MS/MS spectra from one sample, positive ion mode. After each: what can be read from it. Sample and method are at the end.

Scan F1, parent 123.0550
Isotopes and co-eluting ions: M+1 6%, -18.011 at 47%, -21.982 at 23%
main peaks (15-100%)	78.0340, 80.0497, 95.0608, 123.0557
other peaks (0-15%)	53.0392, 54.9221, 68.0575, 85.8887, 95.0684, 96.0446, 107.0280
Ion C6H7N2O+, likely [M+H]+ of C6H6N2O; structure open. (p = 0.94). RT = 152 s Energy setting: 53.
Chance of each structure for C6H6N2O [M+H]+: Nicotinamide, NC(=O)c1cccnc1 0.05; 2-amino-4-iminocyclohexa-2,5-dien-1-one, N=C1C=CC(=O)C(N)=C1 0.05; Isonicotinamide, NC(=O)c1ccncc1 0.05; 4,5-dihydro-1H-pyrrolo[3,4-b]pyrrol-6-one, O=C1NCc2cc[nH]c21 0.03; something else 0.82
Peak assignments: 53.0392 C4H5+; 78.0340 C5H4N+; 80.0497 C5H6N+; 95.0608 C5H7N2+; 96.0446 C5H6NO+; 123.0557 C6H7N2O+ (precursor)

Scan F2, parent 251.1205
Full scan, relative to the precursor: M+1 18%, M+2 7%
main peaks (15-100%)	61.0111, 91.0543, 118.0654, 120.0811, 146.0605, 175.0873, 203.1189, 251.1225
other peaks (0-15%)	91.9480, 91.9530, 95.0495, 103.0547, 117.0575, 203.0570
The ion is C13H19N2OS+. (p = 0.97). RT = 153 s Energy setting: 53.
Peak assignments: 61.0111 C2H5S+; 91.0543 C7H7+; 95.0495 C6H7O+; 103.0547 C8H7+; 118.0654 C8H8N+; 120.0811 C8H10N+; 146.0605 C9H8NO+; 175.0873 C10H11N2O+; 203.1189 C12H15N2O+; 251.1225 C13H19N2OS+ (precursor)

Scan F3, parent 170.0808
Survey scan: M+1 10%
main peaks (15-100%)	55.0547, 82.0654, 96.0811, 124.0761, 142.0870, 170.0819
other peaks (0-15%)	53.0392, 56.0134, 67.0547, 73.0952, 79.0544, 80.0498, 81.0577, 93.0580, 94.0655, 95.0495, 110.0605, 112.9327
The ion is C8H12NO3+. (p = 1.00). RT = 162 s Energy setting: 53.
Peak assignments: 53.0392 C4H5+; 55.0547 C4H7+; 56.0134 C2H2NO+; 67.0547 C5H7+; 79.0544 C6H7+; 80.0498 C5H6N+; 82.0654 C5H8N+; 94.0655 C6H8N+; 95.0495 C6H7O+; 96.0811 C6H10N+; 110.0605 C6H8NO+; 124.0761 C7H10NO+; 142.0870 C7H12NO2+; 170.0819 C8H12NO3+ (precursor)

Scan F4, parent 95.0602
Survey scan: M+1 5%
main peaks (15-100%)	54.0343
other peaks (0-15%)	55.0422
The ion is C5H7N2+. (p = 1.00). RT = 165 s Energy setting: 53.
Peak assignments: 54.0343 C3H4N+

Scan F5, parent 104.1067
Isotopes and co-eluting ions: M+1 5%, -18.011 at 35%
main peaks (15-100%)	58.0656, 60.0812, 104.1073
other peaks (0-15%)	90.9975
The ion is C5H14NO+. (p = 1.00). RT = 166 s Energy setting: 53.
Peak assignments: 58.0656 C3H8N+; 60.0812 C3H10N+; 104.1073 C5H14NO+ (precursor)

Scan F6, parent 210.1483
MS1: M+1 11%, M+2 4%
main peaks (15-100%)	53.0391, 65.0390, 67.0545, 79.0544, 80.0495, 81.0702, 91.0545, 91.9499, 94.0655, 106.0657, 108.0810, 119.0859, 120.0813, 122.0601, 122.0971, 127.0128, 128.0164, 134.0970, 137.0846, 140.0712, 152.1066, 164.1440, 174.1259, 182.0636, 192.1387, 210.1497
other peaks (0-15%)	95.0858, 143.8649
Ion C12H20NO2+, likely [M+H]+ of C12H19NO2; structure open. (p = 0.82). RT = 170 s Energy setting: 53.
Peak assignments: 53.0391 C4H5+; 65.0390 C5H5+; 67.0545 C5H7+; 79.0544 C6H7+; 80.0495 C5H6N+; 81.0702 C6H9+; 91.0545 C7H7+; 94.0655 C6H8N+; 95.0858 C7H11+; 106.0657 C7H8N+; 108.0810 C7H10N+; 119.0859 C9H11+; 120.0813 C8H10N+; 122.0601 C7H8NO+; 122.0971 C8H12N+; 134.0970 C9H12N+; 137.0846 C8H11NO+•; 140.0712 C7H10NO2+; 152.1066 C9H14NO+; 164.1440 C11H18N+; 192.1387 C12H18NO+; 210.1497 C12H20NO2+ (precursor)

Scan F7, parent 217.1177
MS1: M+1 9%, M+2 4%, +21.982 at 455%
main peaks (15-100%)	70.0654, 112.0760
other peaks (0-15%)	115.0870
Formula C9H16N2O4, ion [M+H]+. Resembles 2,5-Bis(acetylamino)pentanoic acid (CC(=O)NCCCC(NC(C)=O)C(=O)O) but not peak for peak; possibly an isomer. RT = 173 s Energy setting: 53.
Peak assignments: 70.0654 C4H8N+; 112.0760 C6H10NO+; 115.0870 C5H11N2O+

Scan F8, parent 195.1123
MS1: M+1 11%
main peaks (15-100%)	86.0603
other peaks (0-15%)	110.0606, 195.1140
The ion is C10H15N2O2+. (p = 0.97). RT = 173 s Energy setting: 53.
Peak assignments: 86.0603 C4H8NO+; 110.0606 C6H8NO+; 195.1140 C10H15N2O2+ (precursor)

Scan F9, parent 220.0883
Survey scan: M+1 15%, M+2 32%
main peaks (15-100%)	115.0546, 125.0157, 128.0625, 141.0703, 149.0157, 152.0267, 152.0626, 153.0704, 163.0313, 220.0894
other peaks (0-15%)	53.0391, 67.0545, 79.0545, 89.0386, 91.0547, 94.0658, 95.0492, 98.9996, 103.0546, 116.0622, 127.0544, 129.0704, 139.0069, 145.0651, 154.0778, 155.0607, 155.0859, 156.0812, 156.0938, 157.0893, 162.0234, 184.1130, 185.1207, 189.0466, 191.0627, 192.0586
The ion is C13H15ClN+. (p = 0.98). RT = 176 s Energy setting: 53.
Peak assignments: 67.0545 C5H7+; 79.0545 C6H7+; 89.0386 C7H5+; 94.0658 C6H8N+; 98.9996 C5H4Cl+; 103.0546 C8H7+; 115.0546 C9H7+; 125.0157 C7H6Cl+; 127.0544 C10H7+; 128.0625 C10H8+•; 129.0704 C10H9+; 141.0703 C11H9+; 149.0157 C9H6Cl+; 152.0267 C8H7ClN+; 154.0778 C12H10+•; 155.0859 C12H11+; 156.0812 C11H10N+; 156.0938 C12H12+•; 157.0893 C11H11N+•; 163.0313 C10H8Cl+; 184.1130 C13H14N+; 189.0466 C12H10Cl+; 191.0627 C12H12Cl+; 192.0586 C11H11ClN+; 220.0894 C13H15ClN+ (precursor)

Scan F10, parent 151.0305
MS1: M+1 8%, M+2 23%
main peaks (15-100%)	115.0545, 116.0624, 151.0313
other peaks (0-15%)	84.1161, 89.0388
The ion is C9H8Cl+. (p = 0.99). RT = 185 s Energy setting: 53.
Peak assignments: 89.0388 C7H5+; 115.0545 C9H7+; 116.0624 C9H8+•; 151.0313 C9H8Cl+ (precursor)

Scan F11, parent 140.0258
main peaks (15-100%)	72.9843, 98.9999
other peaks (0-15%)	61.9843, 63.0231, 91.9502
Ion formula probably C7H7ClN+. (p = 0.64). RT = 186 s Energy setting: 53.
Peak assignments: 72.9843 C3H2Cl+; 98.9999 C5H4Cl+

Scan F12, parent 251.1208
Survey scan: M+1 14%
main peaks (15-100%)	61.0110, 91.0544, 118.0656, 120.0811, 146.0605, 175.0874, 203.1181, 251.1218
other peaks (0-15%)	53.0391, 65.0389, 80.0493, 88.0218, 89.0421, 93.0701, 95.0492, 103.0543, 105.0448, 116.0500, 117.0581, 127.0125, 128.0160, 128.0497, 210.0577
The ion is C13H19N2OS+. (p = 0.97). RT = 189 s Energy setting: 53.
Peak assignments: 53.0391 C4H5+; 61.0110 C2H5S+; 65.0389 C5H5+; 88.0218 C3H6NS+; 89.0421 C4H9S+; 91.0544 C7H7+; 93.0701 C7H9+; 95.0492 C6H7O+; 103.0543 C8H7+; 105.0448 C6H5N2+; 116.0500 C8H6N+; 118.0656 C8H8N+; 120.0811 C8H10N+; 128.0160 C5H6NOS+; 146.0605 C9H8NO+; 175.0874 C10H11N2O+; 203.1181 C12H15N2O+; 251.1218 C13H19N2OS+ (precursor)

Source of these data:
Source: Rattus norvegicus
MS platform: Thermo Q Exactive Orbitrap
Sample metadata: time: 3 weeks treatment; material: serum; treatment: vehicle (saline); health: chronic social isolation (depression model); chromatography: HILIC; SeQuant ZIC-HILIC (150 x 2.1mm,5um); group: Chronic social isolation
Project: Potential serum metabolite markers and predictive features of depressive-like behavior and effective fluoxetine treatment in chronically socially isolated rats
